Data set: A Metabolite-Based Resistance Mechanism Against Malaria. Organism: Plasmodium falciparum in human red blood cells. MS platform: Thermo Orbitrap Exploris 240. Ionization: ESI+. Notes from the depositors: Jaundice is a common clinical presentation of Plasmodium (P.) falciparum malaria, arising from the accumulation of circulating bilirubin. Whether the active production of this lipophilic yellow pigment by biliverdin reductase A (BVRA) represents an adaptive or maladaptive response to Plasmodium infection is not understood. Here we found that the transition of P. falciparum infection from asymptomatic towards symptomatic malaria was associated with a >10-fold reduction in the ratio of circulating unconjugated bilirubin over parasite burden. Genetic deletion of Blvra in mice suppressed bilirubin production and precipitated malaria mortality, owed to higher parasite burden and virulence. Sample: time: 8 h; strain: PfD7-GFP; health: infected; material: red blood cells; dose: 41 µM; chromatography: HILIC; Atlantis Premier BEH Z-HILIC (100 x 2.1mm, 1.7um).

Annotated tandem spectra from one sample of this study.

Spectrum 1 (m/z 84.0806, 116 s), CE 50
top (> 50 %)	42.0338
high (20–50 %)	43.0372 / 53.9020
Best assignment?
Composition C5H10N+; not identified further. May be an in-source fragment. Estimated probability 1.00.

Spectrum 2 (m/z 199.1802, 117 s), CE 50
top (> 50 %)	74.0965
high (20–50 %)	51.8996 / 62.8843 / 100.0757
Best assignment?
Fragment formulas: 100.0757 C5H10NO+, 74.0965 C4H12N+. C11H23N2O+; most likely C11H22N2O as [M+H]+. No structure assigned. Estimated probability 0.91.
Possible structures for C11H22N2O [M+H]+ (probability): 3-cyclohexyl-1,1-diethylurea, CCN(CC)C(=O)NC1CCCCC1, p=0.37; something else, p=0.63

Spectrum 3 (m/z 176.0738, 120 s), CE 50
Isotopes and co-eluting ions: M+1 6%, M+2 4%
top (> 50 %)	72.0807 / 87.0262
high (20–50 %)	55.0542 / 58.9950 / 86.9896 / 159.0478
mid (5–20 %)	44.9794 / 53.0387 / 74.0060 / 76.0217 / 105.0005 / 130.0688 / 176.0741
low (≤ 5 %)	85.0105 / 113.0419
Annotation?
Assigned ions: 159.0478 C7H11O2S+, 87.0262 C4H7S+, 58.9950 C2H3S+, 55.0542 C4H7+. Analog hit: S-allyl-L-cysteine | C=CCSCC(N)C(=O)O | [M+H]+ | delta +14.0157 | +CH2. Likely C7H13NO2S, observed as [M+H]+. The link is tentative.

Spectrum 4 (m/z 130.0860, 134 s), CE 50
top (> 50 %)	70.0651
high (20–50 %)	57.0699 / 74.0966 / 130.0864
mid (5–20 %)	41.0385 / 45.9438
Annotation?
Fragments: 74.0966 C4H12N+, 70.0651 C4H8N+, 57.0699 C4H9+, 41.0385 C3H5+. C6H12NO2+; most likely C6H11NO2 as [M+H]+. No structure assigned. Estimated probability 0.97.
Possible structures for C6H11NO2 [M+H]+ (probability): O=C(O)CC1CCCN1, p=0.05; Methyl D-prolinate, COC(=O)C1CCCN1, p=0.05; something else, p=0.90

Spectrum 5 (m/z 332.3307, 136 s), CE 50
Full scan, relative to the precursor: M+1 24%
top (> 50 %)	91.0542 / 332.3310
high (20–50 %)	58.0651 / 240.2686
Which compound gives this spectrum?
Peaks explained: 240.2686 C16H34N+, 91.0542 C7H7+, 58.0651 C3H8N+. Composition C23H42N+; not identified further. Class: Benzene and substituted derivatives. Estimated probability 1.00.

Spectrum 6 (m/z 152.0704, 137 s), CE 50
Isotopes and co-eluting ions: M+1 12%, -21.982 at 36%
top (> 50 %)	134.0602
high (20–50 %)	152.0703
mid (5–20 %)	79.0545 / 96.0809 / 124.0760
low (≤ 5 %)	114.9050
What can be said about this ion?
Peaks explained: 134.0602 C8H8NO+, 124.0760 C7H10NO+, 79.0545 C6H7+. Composition C8H10NO2+; not identified further. Estimated probability 1.00.

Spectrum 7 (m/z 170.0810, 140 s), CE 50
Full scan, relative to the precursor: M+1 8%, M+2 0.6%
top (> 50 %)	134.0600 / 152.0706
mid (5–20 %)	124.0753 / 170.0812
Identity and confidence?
Fragments: 152.0706 C8H10NO2+, 134.0600 C8H8NO+, 124.0753 C7H10NO+. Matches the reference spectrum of pyridoxine. Formula C8H11NO3, ion [M+H]+, structure Cc1ncc(CO)c(CO)c1O. Belongs to Pyridines and derivatives.

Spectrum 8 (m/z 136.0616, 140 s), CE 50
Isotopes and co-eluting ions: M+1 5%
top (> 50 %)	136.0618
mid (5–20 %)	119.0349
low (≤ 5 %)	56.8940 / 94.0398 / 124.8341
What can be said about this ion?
Fragments: 119.0349 C5H3N4+, 94.0398 C4H4N3+. Composition C5H6N5+; not identified further. Estimated probability 1.00.

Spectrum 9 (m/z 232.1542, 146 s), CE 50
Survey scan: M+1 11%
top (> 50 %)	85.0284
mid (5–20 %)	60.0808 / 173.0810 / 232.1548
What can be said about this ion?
Fragment formulas: 173.0810 C8H13O4+, 85.0284 C4H5O2+. [M+H]+ of CAR 4:0, C11H21NO4 (rule-based lipid annotation).

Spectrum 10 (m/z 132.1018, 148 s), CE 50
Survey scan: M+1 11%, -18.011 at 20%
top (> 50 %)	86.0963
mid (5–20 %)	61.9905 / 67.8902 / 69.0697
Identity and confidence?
C6H14NO2+; most likely C6H13NO2 as [M+H]+. No structure assigned. Class: Carboxylic acids and derivatives. Estimated probability 0.94.
Possible structures for C6H13NO2 [M+H]+ (probability): Leucine, CC(C)CC(N)C(=O)O, p=0.34; Isoleucine, CCC(C)C(N)C(=O)O, p=0.09; Norleucine, CCCCC(N)C(=O)O, p=0.05; something else, p=0.52

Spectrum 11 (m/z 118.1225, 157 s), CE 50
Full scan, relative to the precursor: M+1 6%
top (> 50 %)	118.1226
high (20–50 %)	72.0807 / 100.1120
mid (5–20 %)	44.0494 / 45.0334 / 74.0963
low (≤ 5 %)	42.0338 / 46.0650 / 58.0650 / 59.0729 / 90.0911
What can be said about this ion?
Assigned ions: 100.1120 C6H14N+, 74.0963 C4H12N+, 72.0807 C4H10N+, 45.0334 C2H5O+, 44.0494 C2H6N+. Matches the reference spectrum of N,N-Diethylethanolamine. Formula C6H15NO, ion [M+H]+, structure CCN(CC)CCO. Compound class: Organic nitrogen compounds / Organonitrogen compounds.

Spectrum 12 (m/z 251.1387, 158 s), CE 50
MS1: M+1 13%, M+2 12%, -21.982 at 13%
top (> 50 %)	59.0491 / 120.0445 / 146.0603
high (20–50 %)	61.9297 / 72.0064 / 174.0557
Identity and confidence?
Assigned ions: 174.0557 C10H8NO2+, 146.0603 C9H8NO+, 120.0445 C7H6NO+, 59.0491 C3H7O+. Composition C13H19N2O3+; not identified further. Class: Benzene and substituted derivatives. Estimated probability 0.98.
Possible structures for C13H18N2O3 [M+H]+ (probability): 2-(2-methoxypropanoylamino)-N,N-dimethylbenzamide, COC(C)C(=O)Nc1ccccc1C(=O)N(C)C, p=0.15; something else, p=0.85

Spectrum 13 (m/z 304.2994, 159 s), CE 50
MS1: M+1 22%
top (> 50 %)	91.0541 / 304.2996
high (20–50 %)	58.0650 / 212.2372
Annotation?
Composition C21H38N+; not identified further. Class: Benzene and substituted derivatives. Estimated probability 1.00.

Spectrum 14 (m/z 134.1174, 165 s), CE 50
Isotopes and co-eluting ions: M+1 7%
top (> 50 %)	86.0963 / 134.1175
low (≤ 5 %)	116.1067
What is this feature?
Composition C6H16NO2+; not identified further. Estimated probability 1.00.

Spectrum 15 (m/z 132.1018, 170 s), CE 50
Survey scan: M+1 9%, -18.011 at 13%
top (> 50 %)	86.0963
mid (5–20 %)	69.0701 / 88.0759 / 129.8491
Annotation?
Fragments: 88.0759 C4H10NO+, 86.0963 C5H12N+. C6H14NO2+; most likely C6H13NO2 as [M+H]+. No structure assigned. Estimated probability 0.92.
Possible structures for C6H13NO2 [M+H]+ (probability): Norleucine, CCCCC(N)C(=O)O, p=0.30; Leucine, CC(C)CC(N)C(=O)O, p=0.09; something else, p=0.61

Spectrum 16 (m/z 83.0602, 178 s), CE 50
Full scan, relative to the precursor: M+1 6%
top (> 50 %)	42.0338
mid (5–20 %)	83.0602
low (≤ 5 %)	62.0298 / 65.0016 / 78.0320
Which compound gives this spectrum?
Composition C4H7N2+; not identified further. Estimated probability 1.00.

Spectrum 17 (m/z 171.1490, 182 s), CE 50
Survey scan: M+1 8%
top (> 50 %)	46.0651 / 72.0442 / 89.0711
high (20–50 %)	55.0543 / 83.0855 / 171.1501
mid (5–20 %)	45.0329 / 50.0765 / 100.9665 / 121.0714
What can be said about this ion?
Assigned ions: 72.0442 C3H6NO+, 46.0651 C2H8N+. [M+H]+ of C9H18N2O: 3-Cyclohexyl-1,1-dimethylurea, CN(C)C(=O)NC1CCCCC1. Estimated probability 0.91.
Possible structures for C9H18N2O [M+H]+ (probability): 3-Cyclohexyl-1,1-dimethylurea, CN(C)C(=O)NC1CCCCC1, p=0.91; something else, p=0.09

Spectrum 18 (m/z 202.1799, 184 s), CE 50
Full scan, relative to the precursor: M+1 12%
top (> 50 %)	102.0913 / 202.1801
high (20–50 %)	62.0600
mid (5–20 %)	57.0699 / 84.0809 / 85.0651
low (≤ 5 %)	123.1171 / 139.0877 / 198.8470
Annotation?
Assigned ions: 123.1171 C9H15+, 102.0913 C5H12NO+, 85.0651 C5H9O+, 84.0809 C5H10N+, 62.0600 C2H8NO+, 57.0699 C4H9+. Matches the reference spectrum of 4-Hydroxy-1-(2-hydroxyethyl)-2,2,6,6-tetramethylpiperidine. Formula C11H23NO2, ion [M+H]+, structure CC1(C)CC(O)CC(C)(C)N1CCO.
